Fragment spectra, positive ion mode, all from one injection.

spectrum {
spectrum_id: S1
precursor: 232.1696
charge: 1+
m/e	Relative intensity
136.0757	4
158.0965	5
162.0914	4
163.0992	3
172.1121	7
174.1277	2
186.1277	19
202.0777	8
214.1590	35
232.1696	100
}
C15H22NO+; most likely C15H21NO as [M+H]+. No structure assigned. Retention time: 296 s.
Fragment ions: 136.0757 C8H10NO+ | 158.0965 C11H12N+ | 162.0914 C10H12NO+ | 172.1121 C12H14N+ | 174.1277 C12H16N+ | 186.1277 C13H16N+ | 214.1590 C15H20N+ | 232.1696 C15H22NO+ (precursor)

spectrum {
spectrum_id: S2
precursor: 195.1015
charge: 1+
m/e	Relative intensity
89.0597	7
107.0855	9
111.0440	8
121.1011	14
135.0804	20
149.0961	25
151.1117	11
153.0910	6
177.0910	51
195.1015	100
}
Composition C11H15O3+; not identified further. Retention time: 297 s.
Fragment ions: 107.0855 C8H11+ | 111.0440 C6H7O2+ | 135.0804 C9H11O+ | 149.0961 C10H13O+ | 151.1117 C10H15O+ | 153.0910 C9H13O2+ | 177.0910 C11H13O2+ | 195.1015 C11H15O3+ (precursor)

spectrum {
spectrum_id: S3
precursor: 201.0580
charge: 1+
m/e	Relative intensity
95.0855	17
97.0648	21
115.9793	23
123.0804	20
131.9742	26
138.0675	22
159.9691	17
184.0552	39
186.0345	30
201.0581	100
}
C9H13O3S+; most likely C9H12O3S as [M+H]+. No structure assigned. Retention time: 298 s.
Fragment ions: 95.0855 C7H11+ | 97.0648 C6H9O+ | 138.0675 C8H10O2+• | 184.0552 C9H12O2S+• | 186.0345 C8H10O3S+• | 201.0581 C9H13O3S+ (precursor)

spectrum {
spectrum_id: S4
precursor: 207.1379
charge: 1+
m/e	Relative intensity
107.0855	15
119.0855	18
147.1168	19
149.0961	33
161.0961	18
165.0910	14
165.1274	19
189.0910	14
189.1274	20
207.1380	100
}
Composition C13H19O2+; not identified further. Retention time: 302 s.
Fragment ions: 107.0855 C8H11+ | 119.0855 C9H11+ | 147.1168 C11H15+ | 149.0961 C10H13O+ | 161.0961 C11H13O+ | 165.0910 C10H13O2+ | 165.1274 C11H17O+ | 189.1274 C13H17O+ | 207.1380 C13H19O2+ (precursor)

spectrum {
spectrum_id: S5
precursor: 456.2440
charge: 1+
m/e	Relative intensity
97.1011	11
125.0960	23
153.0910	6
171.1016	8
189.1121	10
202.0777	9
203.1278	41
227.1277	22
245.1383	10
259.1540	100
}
C19H38NO11+; most likely C19H34O11 as [M+NH4]+. No structure assigned. Class: Glycerolipids. Retention time: 307 s.
Fragment ions: 97.1011 C7H13+ | 153.0910 C9H13O2+ | 171.1016 C9H15O3+ | 189.1121 C9H17O4+ | 203.1278 C10H19O4+ | 227.1277 C12H19O4+ | 245.1383 C12H21O5+ | 259.1540 C13H23O5+

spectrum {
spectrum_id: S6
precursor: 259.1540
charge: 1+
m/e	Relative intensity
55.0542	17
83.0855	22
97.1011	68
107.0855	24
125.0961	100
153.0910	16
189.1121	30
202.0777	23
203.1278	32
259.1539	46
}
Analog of Diethyl 2-methyl-3-oxosuccinate (CCOC(=O)C(=O)C(C)C(=O)OCC); mass difference +56.0626, +C4H8. So [M+H]+ of C13H22O5. Treat the relationship as a lead only. Co-elutes with S5, which gives this ion as a fragment: possibly formed in the source. Retention time: 308 s.
Fragment ions: 55.0542 C4H7+ | 83.0855 C6H11+ | 97.1011 C7H13+ | 107.0855 C8H11+ | 153.0910 C9H13O2+ | 203.1278 C10H19O4+ | 259.1539 C13H23O5+ (precursor)

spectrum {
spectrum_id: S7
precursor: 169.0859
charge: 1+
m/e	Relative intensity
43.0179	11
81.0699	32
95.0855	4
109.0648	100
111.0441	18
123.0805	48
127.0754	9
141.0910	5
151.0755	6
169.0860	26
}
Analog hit: Vanylglycol | COc1cc(C(O)CO)ccc1O | [M+H-H2O]+ | delta +2.0157 | +H2. Ion formula C9H13O3+. The scaffold is a hypothesis. Retention time: 309 s.
Fragment ions: 81.0699 C6H9+ | 109.0648 C7H9O+ | 111.0441 C6H7O2+ | 127.0754 C7H11O2+ | 151.0755 C9H11O2+ | 169.0860 C9H13O3+ (precursor)

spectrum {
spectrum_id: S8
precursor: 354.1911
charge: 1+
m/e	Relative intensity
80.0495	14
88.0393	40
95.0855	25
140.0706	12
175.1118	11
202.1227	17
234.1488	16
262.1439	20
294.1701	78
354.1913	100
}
C18H28NO6+; most likely C18H27NO6 as [M+H]+. No structure assigned. Retention time: 310 s.
Fragment ions: 80.0495 C5H6N+ | 88.0393 C3H6NO2+ | 95.0855 C7H11+ | 140.0706 C7H10NO2+ | 175.1118 C12H15O+ | 202.1227 C13H16NO+ | 234.1488 C14H20NO2+ | 262.1439 C15H20NO3+ | 294.1701 C16H24NO4+ | 354.1913 C18H28NO6+ (precursor)
Structure candidates for C18H27NO6 [M+H]+, most likely first: COC(=O)CC1C(C(C)=CC=CC(C)C(=O)OC)CNC1C(=O)OC (in silico) (14%) | something else (86%)

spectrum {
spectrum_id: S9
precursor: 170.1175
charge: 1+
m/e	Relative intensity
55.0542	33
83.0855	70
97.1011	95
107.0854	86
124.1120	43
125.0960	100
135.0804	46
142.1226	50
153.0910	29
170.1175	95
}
Composition C9H16NO2+; not identified further. May be an in-source fragment. Retention time: 311 s.
Fragment ions: 55.0542 C4H7+ | 83.0855 C6H11+ | 97.1011 C7H13+ | 107.0854 C8H11+ | 124.1120 C8H14N+ | 135.0804 C9H11O+ | 142.1226 C8H16NO+ | 153.0910 C9H13O2+ | 170.1175 C9H16NO2+ (precursor)

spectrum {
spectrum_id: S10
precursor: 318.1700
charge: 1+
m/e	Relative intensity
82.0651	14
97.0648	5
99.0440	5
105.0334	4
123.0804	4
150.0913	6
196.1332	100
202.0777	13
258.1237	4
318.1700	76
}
C18H23NO4, [M+H]+: cocaethylene or an isomer (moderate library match). CCOC(=O)C1C(OC(=O)c2ccccc2)CC2CCC1N2C. Class: Benzene and substituted derivatives. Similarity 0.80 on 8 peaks. Retention time: 311 s.
Fragment ions: 82.0651 C5H8N+ | 105.0334 C7H5O+ | 150.0913 C9H12NO+ | 196.1332 C11H18NO2+ | 318.1700 C18H24NO4+ (precursor)

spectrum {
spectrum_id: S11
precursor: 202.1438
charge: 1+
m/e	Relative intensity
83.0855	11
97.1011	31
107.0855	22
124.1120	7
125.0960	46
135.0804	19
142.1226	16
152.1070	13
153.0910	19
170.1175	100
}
Composition C10H20NO3+; not identified further. Class: Fatty Acyls. Retention time: 311 s.
Fragment ions: 83.0855 C6H11+ | 97.1011 C7H13+ | 107.0855 C8H11+ | 124.1120 C8H14N+ | 135.0804 C9H11O+ | 142.1226 C8H16NO+ | 152.1070 C9H14NO+ | 153.0910 C9H13O2+ | 170.1175 C9H16NO2+

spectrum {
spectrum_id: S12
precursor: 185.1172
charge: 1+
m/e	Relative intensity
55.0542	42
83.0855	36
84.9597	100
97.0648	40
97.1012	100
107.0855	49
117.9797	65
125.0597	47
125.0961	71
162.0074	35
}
Composition C10H17O3+; not identified further. Retention time: 313 s.
Fragment ions: 55.0542 C4H7+ | 83.0855 C6H11+ | 97.0648 C6H9O+ | 97.1012 C7H13+ | 107.0855 C8H11+ | 125.0597 C7H9O2+

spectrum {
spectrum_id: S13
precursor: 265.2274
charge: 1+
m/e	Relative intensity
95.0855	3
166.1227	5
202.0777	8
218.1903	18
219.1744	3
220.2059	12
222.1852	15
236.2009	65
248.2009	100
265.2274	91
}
Composition C16H29N2O+; not identified further. Retention time: 314 s.
Fragment ions: 166.1227 C10H16NO+ | 218.1903 C15H24N+ | 220.2059 C15H26N+ | 222.1852 C14H24NO+ | 236.2009 C15H26NO+ | 248.2009 C16H26NO+ | 265.2274 C16H29N2O+ (precursor)

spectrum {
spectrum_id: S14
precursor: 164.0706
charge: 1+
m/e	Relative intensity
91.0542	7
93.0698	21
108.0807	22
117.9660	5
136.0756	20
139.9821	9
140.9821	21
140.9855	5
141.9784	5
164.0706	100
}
Composition C9H10NO2+; not identified further. Retention time: 315 s.
Fragment ions: 91.0542 C7H7+ | 93.0698 C7H9+ | 108.0807 C7H10N+ | 136.0756 C8H10NO+ | 164.0706 C9H10NO2+ (precursor)

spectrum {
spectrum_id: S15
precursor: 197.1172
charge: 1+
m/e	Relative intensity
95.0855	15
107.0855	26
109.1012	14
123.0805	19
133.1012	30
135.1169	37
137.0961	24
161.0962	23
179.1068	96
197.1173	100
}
[M+H]+ of Loliolide (C11H16O3); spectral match. OC1CC(C)(C)C2=CC(=O)OC2(C)C1 Regioisomers cannot be ruled out by MS2. Retention time: 316 s.
Fragment ions: 95.0855 C7H11+ | 107.0855 C8H11+ | 109.1012 C8H13+ | 133.1012 C10H13+ | 135.1169 C10H15+ | 161.0962 C11H13O+ | 179.1068 C11H15O2+ | 197.1173 C11H17O3+ (precursor)

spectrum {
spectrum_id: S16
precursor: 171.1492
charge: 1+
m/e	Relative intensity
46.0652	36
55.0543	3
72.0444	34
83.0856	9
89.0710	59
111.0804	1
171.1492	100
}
[M+H]+ of C9H18N2O: 3-Cyclohexyl-1,1-dimethylurea, CN(C)C(=O)NC1CCCCC1. Class: Organic carbonic acids and derivatives. Retention time: 317 s.
Fragment ions: 46.0652 C2H8N+ | 55.0543 C4H7+ | 72.0444 C3H6NO+ | 83.0856 C6H11+ (*C1CCCCC1) | 89.0710 C3H9N2O+ | 171.1492 C9H19N2O+ (precursor)
Structure candidates for C9H18N2O [M+H]+, most likely first: 3-Cyclohexyl-1,1-dimethylurea, CN(C)C(=O)NC1CCCCC1 (92%) | something else (8%)

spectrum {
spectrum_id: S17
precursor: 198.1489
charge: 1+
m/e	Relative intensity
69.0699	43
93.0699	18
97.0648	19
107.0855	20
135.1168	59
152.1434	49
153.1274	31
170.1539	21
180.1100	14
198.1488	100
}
Composition C11H20NO2+; not identified further. Retention time: 321 s.
Fragment ions: 69.0699 C5H9+ | 93.0699 C7H9+ | 97.0648 C6H9O+ | 107.0855 C8H11+ | 135.1168 C10H15+ | 152.1434 C10H18N+ | 153.1274 C10H17O+ | 170.1539 C10H20NO+ | 198.1488 C11H20NO2+ (precursor)

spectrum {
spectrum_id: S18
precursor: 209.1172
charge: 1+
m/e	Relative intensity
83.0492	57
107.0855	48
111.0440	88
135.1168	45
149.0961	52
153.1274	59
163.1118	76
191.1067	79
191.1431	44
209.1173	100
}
Composition C12H17O3+; not identified further. Retention time: 323 s.
Fragment ions: 83.0492 C5H7O+ | 107.0855 C8H11+ | 111.0440 C6H7O2+ | 135.1168 C10H15+ | 149.0961 C10H13O+ | 153.1274 C10H17O+ | 163.1118 C11H15O+ | 191.1067 C12H15O2+ | 209.1173 C12H17O3+ (precursor)

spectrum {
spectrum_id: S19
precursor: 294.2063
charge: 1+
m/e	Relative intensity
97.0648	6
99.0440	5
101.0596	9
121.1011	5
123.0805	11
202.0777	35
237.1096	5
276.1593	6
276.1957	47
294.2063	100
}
Composition C17H28NO3+; not identified further. Retention time: 324 s.
Fragment ions: 97.0648 C6H9O+ | 99.0440 C5H7O2+ | 101.0596 C5H9O2+ | 276.1957 C17H26NO2+ | 294.2063 C17H28NO3+ (precursor)

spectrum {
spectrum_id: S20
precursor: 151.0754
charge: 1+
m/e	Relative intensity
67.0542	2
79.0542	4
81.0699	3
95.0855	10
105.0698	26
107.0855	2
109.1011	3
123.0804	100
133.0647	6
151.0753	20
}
Composition C9H11O2+; not identified further. Retention time: 328 s.
Fragment ions: 79.0542 C6H7+ | 95.0855 C7H11+ | 105.0698 C8H9+ | 133.0647 C9H9O+ | 151.0753 C9H11O2+ (precursor)

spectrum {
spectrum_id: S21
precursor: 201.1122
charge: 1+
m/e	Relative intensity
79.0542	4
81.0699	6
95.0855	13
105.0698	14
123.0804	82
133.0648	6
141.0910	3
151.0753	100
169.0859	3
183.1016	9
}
Composition C10H17O4+; not identified further. Retention time: 328 s.
Fragment ions: 81.0699 C6H9+ | 95.0855 C7H11+ | 105.0698 C8H9+ | 133.0648 C9H9O+ | 151.0753 C9H11O2+ | 183.1016 C10H15O3+

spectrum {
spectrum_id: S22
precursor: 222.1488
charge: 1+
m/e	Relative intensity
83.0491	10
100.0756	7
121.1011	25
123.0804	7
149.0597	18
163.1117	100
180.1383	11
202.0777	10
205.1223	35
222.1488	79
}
Composition C13H20NO2+; not identified further. Retention time: 329 s.
Fragment ions: 83.0491 C5H7O+ | 100.0756 C5H10NO+ | 149.0597 C9H9O2+ | 163.1117 C11H15O+ | 180.1383 C11H18NO+ | 205.1223 C13H17O2+ | 222.1488 C13H20NO2+ (precursor)

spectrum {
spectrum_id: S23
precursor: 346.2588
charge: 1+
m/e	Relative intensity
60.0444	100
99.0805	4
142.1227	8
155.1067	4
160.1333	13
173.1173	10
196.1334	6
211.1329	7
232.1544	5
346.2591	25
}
Best formula C18H35NO5 as [M+H]+; not identified further. Retention time: 332 s.
Fragment ions: 60.0444 C2H6NO+ | 142.1227 C8H16NO+ | 155.1067 C9H15O2+ | 160.1333 C8H18NO2+ | 173.1173 C9H17O3+ | 232.1544 C11H22NO4+ | 346.2591 C18H36NO5+ (precursor)

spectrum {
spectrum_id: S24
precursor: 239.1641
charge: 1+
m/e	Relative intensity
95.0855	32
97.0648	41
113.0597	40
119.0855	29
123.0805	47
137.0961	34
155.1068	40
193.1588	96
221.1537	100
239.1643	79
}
Composition C14H23O3+; not identified further. Retention time: 333 s.
Fragment ions: 95.0855 C7H11+ | 97.0648 C6H9O+ | 113.0597 C6H9O2+ | 119.0855 C9H11+ | 155.1068 C9H15O2+ | 193.1588 C13H21O+ | 221.1537 C14H21O2+ | 239.1643 C14H23O3+ (precursor)

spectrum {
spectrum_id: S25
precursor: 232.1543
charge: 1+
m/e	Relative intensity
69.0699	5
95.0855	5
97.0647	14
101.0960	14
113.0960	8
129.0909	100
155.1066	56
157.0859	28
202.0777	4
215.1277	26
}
Composition C11H22NO4+; not identified further. Retention time: 335 s.
Fragment ions: 69.0699 C5H9+ | 95.0855 C7H11+ | 97.0647 C6H9O+ | 101.0960 C6H13O+ | 113.0960 C7H13O+ | 129.0909 C7H13O2+ | 155.1066 C9H15O2+ | 157.0859 C8H13O3+ | 215.1277 C11H19O4+

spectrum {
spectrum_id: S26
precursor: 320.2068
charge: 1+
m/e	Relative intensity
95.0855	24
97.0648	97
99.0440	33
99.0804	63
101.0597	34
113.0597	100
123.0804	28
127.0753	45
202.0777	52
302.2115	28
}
C15H30NO6+; most likely C15H26O6 as [M+NH4]+. No structure assigned. Retention time: 338 s.
Fragment ions: 95.0855 C7H11+ | 97.0648 C6H9O+ | 99.0440 C5H7O2+ | 99.0804 C6H11O+ | 101.0597 C5H9O2+ | 113.0597 C6H9O2+ | 127.0753 C7H11O2+
Structure candidates for C15H26O6 [M+NH4]+, most likely first: CC1(C)OCC(C2OC(C)(C)OC2C2COC(C)(C)O2)O1 (11%) | something else (89%)

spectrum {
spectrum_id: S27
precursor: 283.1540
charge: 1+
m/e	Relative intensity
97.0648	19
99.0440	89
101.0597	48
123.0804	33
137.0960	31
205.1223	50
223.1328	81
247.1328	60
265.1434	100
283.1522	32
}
C15H23O5+; most likely C15H22O5 as [M+H]+. No structure assigned. Retention time: 340 s.
Fragment ions: 97.0648 C6H9O+ | 99.0440 C5H7O2+ | 101.0597 C5H9O2+ | 205.1223 C13H17O2+ | 223.1328 C13H19O3+ | 247.1328 C15H19O3+ | 265.1434 C15H21O4+ | 283.1522 C15H23O5+ (precursor)
Structure candidates for C15H22O5 [M+H]+, most likely first: 2,5,8,11,14-Pentadecanepentone, CC(=O)CCC(=O)CCC(=O)CCC(=O)CCC(C)=O (7%) | CC1CCC2C(C)(C=O)OC3OC4(C)CCC1C32OO4 (5%) | artemisinin, CC1CCC2C(C)C(=O)OC3OC4(C)CCC1C32OO4 (5%) | something else (83%)

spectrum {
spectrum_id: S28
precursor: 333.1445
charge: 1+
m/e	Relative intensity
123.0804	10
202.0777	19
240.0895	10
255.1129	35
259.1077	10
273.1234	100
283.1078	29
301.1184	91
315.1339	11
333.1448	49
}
C17H21N2O5+; most likely C17H20N2O5 as [M+H]+. No structure assigned. Retention time: 340 s.
Fragment ions: 255.1129 C15H15N2O2+ | 259.1077 C14H15N2O3+ | 273.1234 C15H17N2O3+ | 283.1078 C16H15N2O3+ | 301.1184 C16H17N2O4+ | 315.1339 C17H19N2O4+ | 333.1448 C17H21N2O5+ (precursor)

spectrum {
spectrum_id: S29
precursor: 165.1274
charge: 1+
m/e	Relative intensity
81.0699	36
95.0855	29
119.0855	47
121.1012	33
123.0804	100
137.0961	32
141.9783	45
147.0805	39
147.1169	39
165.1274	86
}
Composition C11H17O+; not identified further. Retention time: 341 s.
Fragment ions: 81.0699 C6H9+ | 95.0855 C7H11+ | 119.0855 C9H11+ | 147.1169 C11H15+ | 165.1274 C11H17O+ (precursor)

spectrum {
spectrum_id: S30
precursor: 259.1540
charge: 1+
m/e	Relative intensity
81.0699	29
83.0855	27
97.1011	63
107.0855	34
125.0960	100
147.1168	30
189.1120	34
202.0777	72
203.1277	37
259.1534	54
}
C13H23O5+; most likely C13H22O5 as [M+H]+. No structure assigned. Retention time: 348 s.
Fragment ions: 81.0699 C6H9+ | 83.0855 C6H11+ | 97.1011 C7H13+ | 107.0855 C8H11+ | 147.1168 C11H15+ | 189.1120 C9H17O4+ | 203.1277 C10H19O4+ | 259.1534 C13H23O5+ (precursor)

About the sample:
Source given for the study: environmental samples
Method: laboratory 19
Extract: PPL solid-phase extraction
Material: algae extract
Project: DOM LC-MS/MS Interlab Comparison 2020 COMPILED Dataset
